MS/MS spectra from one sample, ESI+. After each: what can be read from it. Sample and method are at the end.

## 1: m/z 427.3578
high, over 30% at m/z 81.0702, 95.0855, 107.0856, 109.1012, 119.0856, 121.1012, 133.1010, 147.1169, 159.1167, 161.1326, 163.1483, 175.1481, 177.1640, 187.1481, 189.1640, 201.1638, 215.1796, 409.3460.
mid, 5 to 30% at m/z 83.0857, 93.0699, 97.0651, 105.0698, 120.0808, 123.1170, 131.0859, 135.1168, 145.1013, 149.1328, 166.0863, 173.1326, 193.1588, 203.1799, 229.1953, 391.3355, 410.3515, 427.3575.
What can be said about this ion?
Precursor ion composition C29H47O2+; no structure assigned. It comes off at 8.0 min.
Annotated peaks: 81.0702: C6H9+; 83.0857: C6H11+; 93.0699: C7H9+; 95.0855: C7H11+; 97.0651: C6H9O+; 105.0698: C8H9+; 107.0856: C8H11+; 109.1012: C8H13+; 119.0856: C9H11+; 121.1012: C9H13+; 123.1170: C9H15+; 131.0859: C10H11+; 133.1010: C10H13+; 135.1168: C10H15+; 145.1013: C11H13+; 147.1169: C11H15+; 149.1328: C11H17+; 159.1167: C12H15+; 161.1326: C12H17+; 163.1483: C12H19+; 173.1326: C13H17+; 175.1481: C13H19+; 177.1640: C13H21+; 187.1481: C14H19+; 189.1640: C14H21+; 193.1588: C13H21O+; 201.1638: C15H21+; 203.1799: C15H23+; 215.1796: C16H23+; 229.1953: C17H25+ (loss of C12H22O2); 391.3355: C29H43+ (loss of 2 H2O); 409.3460: C29H45O+ (loss of H2O); 427.3575: C29H47O2+ precursor

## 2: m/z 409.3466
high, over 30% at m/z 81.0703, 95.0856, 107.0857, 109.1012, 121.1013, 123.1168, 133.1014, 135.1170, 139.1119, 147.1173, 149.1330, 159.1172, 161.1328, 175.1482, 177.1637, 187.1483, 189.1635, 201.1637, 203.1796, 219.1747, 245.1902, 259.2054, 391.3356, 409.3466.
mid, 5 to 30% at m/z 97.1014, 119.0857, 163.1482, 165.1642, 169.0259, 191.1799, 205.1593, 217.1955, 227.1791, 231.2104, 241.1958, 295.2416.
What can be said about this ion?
Ion formula C29H45O+; adduct and structure open. May be an in-source fragment of scan 1. It comes off at 8.0 min.
Annotated peaks: 81.0703: C6H9+; 95.0856: C7H11+; 97.1014: C7H13+; 107.0857: C8H11+; 109.1012: C8H13+; 119.0857: C9H11+; 121.1013: C9H13+; 123.1168: C9H15+; 133.1014: C10H13+; 135.1170: C10H15+; 139.1119: C9H15O+; 147.1173: C11H15+; 149.1330: C11H17+; 159.1172: C12H15+; 161.1328: C12H17+; 163.1482: C12H19+; 165.1642: C12H21+; 175.1482: C13H19+; 177.1637: C13H21+; 187.1483: C14H19+; 189.1635: C14H21+; 191.1799: C14H23+; 201.1637: C15H21+; 203.1796: C15H23+; 205.1593: C14H21O+; 217.1955: C16H25+ (loss of C13H20O); 219.1747: C15H23O+ (loss of C14H22); 227.1791: C17H23+ (loss of C12H22O); 231.2104: C17H27+ (loss of C12H18O); 241.1958: C18H25+ (loss of C11H20O); 245.1902: C17H25O+ (loss of C12H20); 259.2054: C18H27O+ (loss of C11H18); 295.2416: C22H31+ (loss of C7H14O); 391.3356: C29H43+ (loss of H2O); 409.3466: C29H45O+ precursor
